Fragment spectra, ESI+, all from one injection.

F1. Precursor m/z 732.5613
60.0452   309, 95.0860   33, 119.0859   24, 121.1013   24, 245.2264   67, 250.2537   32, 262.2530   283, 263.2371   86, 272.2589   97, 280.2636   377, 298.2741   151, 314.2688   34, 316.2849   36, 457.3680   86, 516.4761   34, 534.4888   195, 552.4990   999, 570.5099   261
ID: Ion C40H78NO10+, likely [M+H]+ of C40H77NO10; structure open. Likely class: Sphingolipids. Estimated probability 0.99. RT = 8.4 min.
Assigned peaks: 60.0452 C2H6NO+; 245.2264 C18H29+; 262.2530 C18H32N+; 263.2371 C18H31O+; 272.2589 C16H34NO2+; 280.2636 C18H34NO+; 298.2741 C18H36NO2+; 534.4888 C34H64NO3+; 552.4990 C34H66NO4+; 570.5099 C34H68NO5+

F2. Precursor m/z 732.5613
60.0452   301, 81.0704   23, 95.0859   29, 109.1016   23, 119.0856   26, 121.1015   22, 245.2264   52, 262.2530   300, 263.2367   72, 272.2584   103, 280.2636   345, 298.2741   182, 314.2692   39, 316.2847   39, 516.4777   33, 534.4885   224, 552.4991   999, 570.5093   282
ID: Ion C40H78NO10+, likely [M+H]+ of C40H77NO10; structure open. Likely class: Sphingolipids. Estimated probability 0.99. RT = 7.8 min.
Assigned peaks: 60.0452 C2H6NO+; 245.2264 C18H29+; 262.2530 C18H32N+; 263.2367 C18H31O+; 272.2584 C16H34NO2+; 280.2636 C18H34NO+; 298.2741 C18H36NO2+; 534.4885 C34H64NO3+; 552.4991 C34H66NO4+; 570.5093 C34H68NO5+

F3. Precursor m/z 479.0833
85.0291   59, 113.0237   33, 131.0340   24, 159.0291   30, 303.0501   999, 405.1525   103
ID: [M+H]+ of Quercetin-3-O-glucuronide (C21H18O13); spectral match. O=C(O)C1OC(Oc2c(-c3ccc(O)c(O)c3)oc3cc(O)cc(O)c3c2=O)C(O)C(O)C1O Regioisomers cannot be ruled out by MS2. Belongs to Phenylpropanoids and polyketides > Flavonoids. RT = 6.6 min.
Assigned peaks: 85.0291 C4H5O2+; 113.0237 C5H5O3+; 131.0340 C5H7O4+; 159.0291 C6H7O5+; 303.0501 C15H11O7+

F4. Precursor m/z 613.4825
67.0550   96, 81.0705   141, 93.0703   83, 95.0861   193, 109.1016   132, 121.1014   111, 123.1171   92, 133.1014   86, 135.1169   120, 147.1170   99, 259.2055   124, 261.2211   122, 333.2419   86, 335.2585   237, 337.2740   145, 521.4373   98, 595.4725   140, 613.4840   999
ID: Ion formula C39H65O5+; adduct and structure open. Likely class: Glycerolipids. Estimated probability 1.00. RT = 8.3 min.
Assigned peaks: 67.0550 C5H7+; 81.0705 C6H9+; 93.0703 C7H9+; 95.0861 C7H11+; 109.1016 C8H13+; 121.1014 C9H13+; 123.1171 C9H15+; 133.1014 C10H13+; 135.1169 C10H15+; 147.1170 C11H15+; 259.2055 C18H27O+; 261.2211 C18H29O+; 333.2419 C21H33O3+; 335.2585 C21H35O3+; 337.2740 C21H37O3+; 521.4373 C36H57O2+ (C3H8O3 lost); 595.4725 C39H63O4+ (H2O lost); 613.4840 precursor

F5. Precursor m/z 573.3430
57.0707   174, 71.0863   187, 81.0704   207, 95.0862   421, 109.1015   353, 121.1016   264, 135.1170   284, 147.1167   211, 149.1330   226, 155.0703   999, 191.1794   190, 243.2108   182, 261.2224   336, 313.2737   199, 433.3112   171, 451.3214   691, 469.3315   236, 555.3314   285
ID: Ion formula probably C33H49O8+. Estimated probability 0.59. RT = 7.3 min.
Assigned peaks: 57.0707 C4H9+; 71.0863 C5H11+; 81.0704 C6H9+; 95.0862 C7H11+; 109.1015 C8H13+; 121.1016 C9H13+; 135.1170 C10H15+; 147.1167 C11H15+; 149.1330 C11H17+; 155.0703 C8H11O3+; 191.1794 C14H23+; 243.2108 C18H27+; 261.2224 C18H29O+; 313.2737 C19H37O3+; 433.3112 C30H41O2+; 451.3214 C30H43O3+; 469.3315 C30H45O4+; 555.3314 C33H47O7+ (H2O lost)

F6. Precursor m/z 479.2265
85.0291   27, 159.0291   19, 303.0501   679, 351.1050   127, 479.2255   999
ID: Unknown. RT = 6.4 min

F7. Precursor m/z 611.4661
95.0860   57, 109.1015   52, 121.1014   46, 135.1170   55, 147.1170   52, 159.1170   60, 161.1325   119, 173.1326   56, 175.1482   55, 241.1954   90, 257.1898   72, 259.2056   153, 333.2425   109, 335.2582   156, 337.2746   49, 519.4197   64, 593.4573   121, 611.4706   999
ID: Ion formula C39H63O5+; adduct and structure open. Estimated probability 0.99. RT = 7.6 min.
Assigned peaks: 95.0860 C7H11+; 109.1015 C8H13+; 121.1014 C9H13+; 135.1170 C10H15+; 147.1170 C11H15+; 159.1170 C12H15+; 161.1325 C12H17+; 173.1326 C13H17+; 175.1482 C13H19+; 241.1954 C18H25+; 257.1898 C18H25O+; 259.2056 C18H27O+; 333.2425 C21H33O3+; 335.2582 C21H35O3+; 337.2746 C21H37O3+; 519.4197 C36H55O2+ (C3H8O3 lost); 593.4573 C39H61O4+ (H2O lost); 611.4706 precursor

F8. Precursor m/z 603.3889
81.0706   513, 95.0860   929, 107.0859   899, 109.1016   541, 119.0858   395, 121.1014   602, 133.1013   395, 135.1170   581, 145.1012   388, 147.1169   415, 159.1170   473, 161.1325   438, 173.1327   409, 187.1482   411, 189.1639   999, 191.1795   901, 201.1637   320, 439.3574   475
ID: Ion formula C35H55O8+; adduct and structure open. Estimated probability 0.99. RT = 8.0 min.
Assigned peaks: 81.0706 C6H9+; 95.0860 C7H11+; 107.0859 C8H11+; 109.1016 C8H13+; 119.0858 C9H11+; 121.1014 C9H13+; 133.1013 C10H13+; 135.1170 C10H15+; 145.1012 C11H13+; 147.1169 C11H15+; 159.1170 C12H15+; 161.1325 C12H17+; 173.1327 C13H17+; 187.1482 C14H19+; 189.1639 C14H21+; 191.1795 C14H23+; 201.1637 C15H21+; 439.3574 C30H47O2+

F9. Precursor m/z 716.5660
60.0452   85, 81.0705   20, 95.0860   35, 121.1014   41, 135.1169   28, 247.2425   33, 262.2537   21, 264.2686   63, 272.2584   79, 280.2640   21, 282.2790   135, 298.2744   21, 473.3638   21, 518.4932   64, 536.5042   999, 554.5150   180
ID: Ion formula C40H78NO9+; adduct and structure open. Likely class: Sphingolipids. Estimated probability 0.99. RT = 7.9 min.
Assigned peaks: 60.0452 C2H6NO+; 121.1014 C9H13+; 264.2686 C18H34N+; 272.2584 C16H34NO2+; 282.2790 C18H36NO+; 518.4932 C34H64NO2+; 536.5042 C34H66NO3+; 554.5150 C34H68NO4+

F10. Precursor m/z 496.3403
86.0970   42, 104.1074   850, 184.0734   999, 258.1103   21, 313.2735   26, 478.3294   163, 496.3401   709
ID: Lipid: LPC 16:0 (C24H50NO7P, [M+H]+). RT = 8.4 min.
Assigned peaks: 86.0970 C5H12N+; 104.1074 C5H14NO+; 184.0734 C5H15NO4P+; 478.3294 C24H49NO6P+ (H2O lost); 496.3401 precursor

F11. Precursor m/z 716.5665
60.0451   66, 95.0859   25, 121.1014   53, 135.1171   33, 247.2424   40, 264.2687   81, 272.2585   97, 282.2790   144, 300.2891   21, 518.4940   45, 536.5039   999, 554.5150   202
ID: Ion formula C40H78NO9+; adduct and structure open. Likely class: Sphingolipids. Estimated probability 0.99. RT = 7.4 min.
Assigned peaks: 60.0451 C2H6NO+; 121.1014 C9H13+; 264.2687 C18H34N+; 272.2585 C16H34NO2+; 282.2790 C18H36NO+; 518.4940 C34H64NO2+; 536.5039 C34H66NO3+; 554.5150 C34H68NO4+

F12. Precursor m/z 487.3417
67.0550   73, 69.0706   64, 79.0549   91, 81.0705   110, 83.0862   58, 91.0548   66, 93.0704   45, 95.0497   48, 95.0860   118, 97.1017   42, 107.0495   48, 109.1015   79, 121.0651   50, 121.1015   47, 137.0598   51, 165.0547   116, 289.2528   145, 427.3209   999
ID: Ion formula C30H47O5+; adduct and structure open. Estimated probability 1.00. RT = 8.0 min.
Assigned peaks: 67.0550 C5H7+; 69.0706 C5H9+; 79.0549 C6H7+; 81.0705 C6H9+; 83.0862 C6H11+; 91.0548 C7H7+; 93.0704 C7H9+; 95.0497 C6H7O+; 95.0860 C7H11+; 97.1017 C7H13+; 107.0495 C7H7O+; 109.1015 C8H13+; 121.0651 C8H9O+; 121.1015 C9H13+; 137.0598 C8H9O2+; 165.0547 C9H9O3+; 289.2528 C20H33O+; 427.3209 C28H43O3+ (C2H4O2 lost)

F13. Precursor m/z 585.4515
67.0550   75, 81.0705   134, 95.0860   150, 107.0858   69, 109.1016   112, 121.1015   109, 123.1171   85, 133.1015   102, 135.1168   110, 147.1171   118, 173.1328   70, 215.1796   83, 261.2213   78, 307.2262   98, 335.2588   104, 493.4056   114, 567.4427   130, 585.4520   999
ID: Ion formula C37H61O5+; adduct and structure open. Estimated probability 0.96. RT = 8.2 min.
Assigned peaks: 67.0550 C5H7+; 81.0705 C6H9+; 95.0860 C7H11+; 107.0858 C8H11+; 109.1016 C8H13+; 121.1015 C9H13+; 123.1171 C9H15+; 133.1015 C10H13+; 135.1168 C10H15+; 147.1171 C11H15+; 173.1328 C13H17+; 215.1796 C16H23+; 261.2213 C18H29O+; 307.2262 C19H31O3+; 335.2588 C21H35O3+; 493.4056 C34H53O2+ (C3H8O3 lost); 567.4427 C37H59O4+ (H2O lost); 585.4520 precursor

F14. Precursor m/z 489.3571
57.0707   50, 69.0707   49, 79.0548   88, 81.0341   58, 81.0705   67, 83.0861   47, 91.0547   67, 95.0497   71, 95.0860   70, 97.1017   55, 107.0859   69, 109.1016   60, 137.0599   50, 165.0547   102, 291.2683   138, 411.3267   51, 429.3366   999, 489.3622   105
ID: Ion formula C30H49O5+; adduct and structure open. Estimated probability 0.99. RT = 7.5 min.
Assigned peaks: 57.0707 C4H9+; 69.0707 C5H9+; 79.0548 C6H7+; 81.0341 C5H5O+; 81.0705 C6H9+; 83.0861 C6H11+; 91.0547 C7H7+; 95.0497 C6H7O+; 95.0860 C7H11+; 97.1017 C7H13+; 107.0859 C8H11+; 109.1016 C8H13+; 137.0599 C8H9O2+; 165.0547 C9H9O3+; 291.2683 C20H35O+; 411.3267 C28H43O2+ (C2H6O3 lost); 429.3366 C28H45O3+ (C2H4O2 lost); 489.3622 precursor

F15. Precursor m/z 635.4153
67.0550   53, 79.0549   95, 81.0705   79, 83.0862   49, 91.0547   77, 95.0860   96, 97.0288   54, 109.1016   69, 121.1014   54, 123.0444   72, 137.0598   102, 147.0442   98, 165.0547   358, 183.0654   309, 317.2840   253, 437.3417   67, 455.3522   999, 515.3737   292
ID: Ion formula C36H59O9+; adduct and structure open. Estimated probability 0.99. RT = 7.9 min.
Assigned peaks: 67.0550 C5H7+; 79.0549 C6H7+; 81.0705 C6H9+; 83.0862 C6H11+; 91.0547 C7H7+; 95.0860 C7H11+; 97.0288 C5H5O2+; 109.1016 C8H13+; 121.1014 C9H13+; 123.0444 C7H7O2+; 137.0598 C8H9O2+; 147.0442 C9H7O2+; 165.0547 C9H9O3+; 183.0654 C9H11O4+; 317.2840 C22H37O+; 437.3417 C30H45O2+; 455.3522 C30H47O3+; 515.3737 C32H51O5+

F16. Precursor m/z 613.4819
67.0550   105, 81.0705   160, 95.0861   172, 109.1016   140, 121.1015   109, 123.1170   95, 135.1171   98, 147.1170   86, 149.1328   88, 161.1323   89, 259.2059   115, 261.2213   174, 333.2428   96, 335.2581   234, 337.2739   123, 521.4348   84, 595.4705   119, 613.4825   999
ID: Ion C39H65O5+, likely [M+H]+ of C39H64O5; structure open. Likely class: Glycerolipids. Estimated probability 0.98. RT = 7.7 min.
Assigned peaks: 67.0550 C5H7+; 81.0705 C6H9+; 95.0861 C7H11+; 109.1016 C8H13+; 121.1015 C9H13+; 123.1170 C9H15+; 135.1171 C10H15+; 147.1170 C11H15+; 149.1328 C11H17+; 161.1323 C12H17+; 259.2059 C18H27O+; 261.2213 C18H29O+; 333.2428 C21H33O3+; 335.2581 C21H35O3+; 337.2739 C21H37O3+; 521.4348 C36H57O2+ (C3H8O3 lost); 595.4705 C39H63O4+ (H2O lost); 613.4825 precursor

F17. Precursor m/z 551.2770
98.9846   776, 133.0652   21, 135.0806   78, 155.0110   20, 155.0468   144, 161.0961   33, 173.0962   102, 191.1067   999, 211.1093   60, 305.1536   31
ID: Ion C29H44O8P+, likely [M+H]+ of C29H43O8P; structure open. Estimated probability 0.91. RT = 8.1 min.
Assigned peaks: 98.9846 H4O4P+; 135.0806 C9H11O+; 155.0468 C4H12O4P+; 173.0962 C12H13O+; 191.1067 C12H15O2+; 211.1093 C8H20O4P+
Possible structures for C29H43O8P [M+H]+ (probability): CCCCOP(=O)(OCCCC)OCC(O)COc1ccc(C(C)(C)c2ccc(OCC3CO3)cc2)cc1 (in silico) (0.20); none of these (0.80)

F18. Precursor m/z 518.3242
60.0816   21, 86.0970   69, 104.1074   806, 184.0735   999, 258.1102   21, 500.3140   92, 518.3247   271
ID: Fragments are those of a lysophosphatidylcholine. Mass fits LPC 18:3, C26H48NO7P, as [M+H]+. RT = 7.6 min.
Assigned peaks: 86.0970 C5H12N+; 104.1074 C5H14NO+; 184.0735 C5H15NO4P+; 500.3140 C26H47NO6P+ (H2O lost); 518.3247 precursor

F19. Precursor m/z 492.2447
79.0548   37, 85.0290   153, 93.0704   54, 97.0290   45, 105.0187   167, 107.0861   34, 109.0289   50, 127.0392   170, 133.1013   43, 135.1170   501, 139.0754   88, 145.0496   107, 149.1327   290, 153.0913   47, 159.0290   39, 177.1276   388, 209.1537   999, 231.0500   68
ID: Ion C22H38NO11+, likely [M+NH4]+ of C22H34O11; structure open. Estimated probability 1.00. RT = 6.0 min.
Assigned peaks: 85.0290 C4H5O2+; 93.0704 C7H9+; 97.0290 C5H5O2+; 105.0187 C3H5O4+; 109.0289 C6H5O2+; 127.0392 C6H7O3+; 133.1013 C10H13+; 135.1170 C10H15+; 139.0754 C8H11O2+; 145.0496 C6H9O4+; 149.1327 C11H17+; 153.0913 C9H13O2+; 177.1276 C12H17O+; 209.1537 C13H21O2+; 231.0500 C9H11O7+
Possible structures for C22H34O11 [M+NH4]+ (probability): CCC=CCC1C(CC(=O)OC)CCC1OC1OC(COC(=O)CC(=O)O)C(O)C(O)C1O (in silico) (0.15); none of these (0.85)

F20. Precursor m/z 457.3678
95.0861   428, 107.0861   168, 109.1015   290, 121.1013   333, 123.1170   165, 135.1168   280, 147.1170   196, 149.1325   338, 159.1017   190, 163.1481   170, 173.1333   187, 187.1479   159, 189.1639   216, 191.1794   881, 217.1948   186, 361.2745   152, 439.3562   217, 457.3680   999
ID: Ion C30H49O3+, likely [M+H]+ of C30H48O3; structure open. Likely class: Prenol lipids. Estimated probability 0.91. RT = 7.3 min.
Assigned peaks: 95.0861 C7H11+; 107.0861 C8H11+; 109.1015 C8H13+; 121.1013 C9H13+; 123.1170 C9H15+; 135.1168 C10H15+; 147.1170 C11H15+; 149.1325 C11H17+; 159.1017 C8H15O3+; 163.1481 C12H19+; 173.1333 C13H17+; 187.1479 C14H19+; 189.1639 C14H21+; 191.1794 C14H23+; 217.1948 C16H25+; 361.2745 C23H37O3+ (C7H12 lost); 439.3562 C30H47O2+ (H2O lost); 457.3680 precursor
Possible structures for C30H48O3 [M+H]+ (probability): Oleanolic acid, CC1(C)CCC2(C(=O)O)CCC3(C)C(=CCC4C5(C)CCC(O)C(C)(C)C5CCC43C)C2C1 (0.30); Ursolic acid, CC1CCC2(C(=O)O)CCC3(C)C(=CCC4C5(C)CCC(O)C(C)(C)C5CCC43C)C2C1C (0.15); CC(C)=C1CCC2(C(=O)O)CCC3(C)C(CCC4C5(C)CCC(O)C(C)(C)C5CCC43C)C12 (0.08); 28-oxoallobetulin, CC1(C)CCC23CCC4(C)C(CCC5C6(C)CCC(O)C(C)(C)C6CCC54C)C2C1OC3=O (0.04); Maprounic acid, CC1(C)CCC2(C(=O)O)CC=C3C(C)(CCC4C3(C)CCC3C(C)(C)C(O)CCC43C)C2C1 (0.03); none of these (0.40)

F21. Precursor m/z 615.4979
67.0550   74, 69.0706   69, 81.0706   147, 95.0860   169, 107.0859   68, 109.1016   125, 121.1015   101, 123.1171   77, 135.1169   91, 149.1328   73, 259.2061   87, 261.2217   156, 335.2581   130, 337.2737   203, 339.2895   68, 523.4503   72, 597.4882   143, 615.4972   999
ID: Ion formula C39H67O5+; adduct and structure open. Likely class: Glycerolipids. Estimated probability 0.99. RT = 8.3 min.
Assigned peaks: 67.0550 C5H7+; 69.0706 C5H9+; 81.0706 C6H9+; 95.0860 C7H11+; 107.0859 C8H11+; 109.1016 C8H13+; 121.1015 C9H13+; 123.1171 C9H15+; 135.1169 C10H15+; 149.1328 C11H17+; 259.2061 C18H27O+; 261.2217 C18H29O+; 335.2581 C21H35O3+; 337.2737 C21H37O3+; 339.2895 C21H39O3+; 523.4503 C36H59O2+ (C3H8O3 lost); 597.4882 C39H65O4+ (H2O lost); 615.4972 precursor

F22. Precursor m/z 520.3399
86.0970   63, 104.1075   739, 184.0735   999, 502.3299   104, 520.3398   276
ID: Level 3: LPC 18:2 | C26H50NO7P | [M+H]+. RT = 7.9 min.
Assigned peaks: 86.0970 C5H12N+; 104.1075 C5H14NO+; 184.0735 C5H15NO4P+; 502.3299 C26H49NO6P+ (H2O lost); 520.3398 precursor

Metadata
Organism: Betula populifolia
Mass spectrometer: Orbitrap Fusion
Study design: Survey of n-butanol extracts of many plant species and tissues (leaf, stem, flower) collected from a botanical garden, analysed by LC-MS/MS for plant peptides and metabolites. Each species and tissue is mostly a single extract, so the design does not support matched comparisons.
Material: leaf
Setting: botanical garden, adult live plants
Title: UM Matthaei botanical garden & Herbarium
Tags: Plant peptides
Accession: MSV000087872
